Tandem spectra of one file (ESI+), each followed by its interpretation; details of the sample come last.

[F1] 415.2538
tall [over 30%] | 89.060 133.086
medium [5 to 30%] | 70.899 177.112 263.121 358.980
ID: [M+H]+ of C18H38O10: Nonaethylene glycol, OCCOCCOCCOCCOCCOCCOCCOCCOCCO. Estimated probability 0.91. Retention 3.0 min.
Possible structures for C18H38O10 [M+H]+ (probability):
- Nonaethylene glycol, OCCOCCOCCOCCOCCOCCOCCOCCOCCO: 91%
- none of these: 9%
Peak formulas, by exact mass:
- 89.060: C4H9O2+ (piece *CCOCCO)
- 133.086: C6H13O3+ (piece *CCOCCOCCO)
- 177.112: C8H17O4+ (piece *CCOCCOCCOCCO)

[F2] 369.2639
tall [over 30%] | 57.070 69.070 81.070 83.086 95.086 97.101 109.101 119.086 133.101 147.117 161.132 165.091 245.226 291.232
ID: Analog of Rangiformic acid (CCCCCCCCCCCCCCC(C(=O)OC)C(CC(=O)O)C(=O)O); mass difference -18.0106, -H2O. That gives C21H37O5+. Probably water lost: an anhydro form, or an in-source dehydration ion of the same compound; the site is not known. Retention 7.5 min.
Peak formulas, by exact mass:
- 57.070: C4H9+
- 69.070: C5H9+
- 81.070: C6H9+
- 83.086: C6H11+
- 95.086: C7H11+
- 97.101: C7H13+
- 109.101: C8H13+
- 119.086: C9H11+
- 133.101: C10H13+
- 147.117: C11H15+
- 161.132: C12H17+
- 165.091: C10H13O2+
- 245.226: C18H29+ (C3H8O5 lost)
- 291.232: C19H31O2+ (C2H6O3 lost)

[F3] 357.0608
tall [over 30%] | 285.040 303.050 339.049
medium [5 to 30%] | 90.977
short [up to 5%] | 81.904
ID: Composition C18H13O8+; not identified further. Estimated probability 1.00. Retention 4.8 min.
Peak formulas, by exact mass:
- 285.040: C15H9O6+ (C3H4O2 lost)
- 303.050: C15H11O7+ (C3H2O lost)
- 339.049: C18H11O7+ (H2O lost)

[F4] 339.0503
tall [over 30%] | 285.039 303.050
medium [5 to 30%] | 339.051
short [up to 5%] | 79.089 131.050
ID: Composition C18H11O7+; not identified further. Estimated probability 0.94. Retention 4.8 min.
Peak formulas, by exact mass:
- 285.039: C15H9O6+ (C3H2O lost)
- 339.051: C18H11O7+ (precursor)

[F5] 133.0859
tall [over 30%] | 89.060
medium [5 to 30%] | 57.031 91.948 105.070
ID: Composition C6H13O3+; not identified further. May be an in-source fragment. Estimated probability 1.00. Retention 3.1 min.
Peak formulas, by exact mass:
- 89.060: C4H9O2+ (C2H4O lost)

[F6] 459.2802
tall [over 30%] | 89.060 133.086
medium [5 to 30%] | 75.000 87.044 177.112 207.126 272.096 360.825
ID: [M+H]+ of C20H42O11: decaethylene glycol, OCCOCCOCCOCCOCCOCCOCCOCCOCCOCCO. Estimated probability 0.90. Retention 2.8 min.
Possible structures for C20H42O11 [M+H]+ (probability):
- decaethylene glycol, OCCOCCOCCOCCOCCOCCOCCOCCOCCOCCO: 90%
- none of these: 10%
Peak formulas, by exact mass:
- 87.044: C4H7O2+
- 89.060: C4H9O2+ (piece *CCOCCO)
- 133.086: C6H13O3+ (piece *CCOCCOCCO)
- 177.112: C8H17O4+ (piece *CCOCCOCCOCCO)

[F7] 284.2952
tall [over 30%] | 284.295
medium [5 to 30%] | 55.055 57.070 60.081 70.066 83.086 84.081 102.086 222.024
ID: Composition C18H38NO+; not identified further. Estimated probability 0.99. Retention 9.2 min.
Possible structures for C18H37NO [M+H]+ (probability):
- 3-(pentadec-1-enylamino)propan-1-ol, CCCCCCCCCCCCCC=CNCCCO: 10%
- none of these: 90%
Peak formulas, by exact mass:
- 55.055: C4H7+
- 57.070: C4H9+
- 60.081: C3H10N+
- 70.066: C4H8N+
- 83.086: C6H11+
- 84.081: C5H10N+
- 284.295: C18H38NO+ (precursor)

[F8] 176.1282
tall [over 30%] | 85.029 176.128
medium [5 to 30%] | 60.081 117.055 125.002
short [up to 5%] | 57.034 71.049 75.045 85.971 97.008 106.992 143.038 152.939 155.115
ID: Composition C8H18NO3+; not identified further. Estimated probability 1.00. Retention 0.3 min.
Possible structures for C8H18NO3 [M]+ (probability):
- (3-carboxy-2-methoxypropyl)-trimethylazanium, COC(CC(=O)O)C[N+](C)(C)C: 11%
- [(2R)-2-hydroxy-4-methoxy-4-oxobutyl]-trimethylazanium, COC(=O)CC(O)C[N+](C)(C)C: 4%
- none of these: 85%
Peak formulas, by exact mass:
- 57.034: C3H5O+ (C5H13NO2 lost)
- 60.081: C3H10N+ (C5H8O3 lost)
- 71.049: C4H7O+ (C4H11NO2 lost)
- 85.029: C4H5O2+ (C4H13NO lost)
- 117.055: C5H9O3+ (C3H9N lost)
- 176.128: C8H18NO3+ (precursor)

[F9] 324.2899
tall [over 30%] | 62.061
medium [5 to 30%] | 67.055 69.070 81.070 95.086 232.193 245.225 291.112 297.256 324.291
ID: [M+H]+ of NAE 18:2, C20H37NO2 (rule-based lipid annotation). Retention 7.0 min.
Peak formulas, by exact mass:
- 62.061: C2H8NO+
- 67.055: C5H7+
- 69.070: C5H9+
- 81.070: C6H9+
- 95.086: C7H11+
- 324.291: C20H38NO2+ (precursor)

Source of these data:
Instrument: Q Exactive
Study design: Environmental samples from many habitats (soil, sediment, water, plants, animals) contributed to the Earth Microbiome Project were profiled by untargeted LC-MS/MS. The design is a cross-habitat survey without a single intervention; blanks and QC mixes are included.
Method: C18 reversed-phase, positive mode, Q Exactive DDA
Run type: pooled QC
Title: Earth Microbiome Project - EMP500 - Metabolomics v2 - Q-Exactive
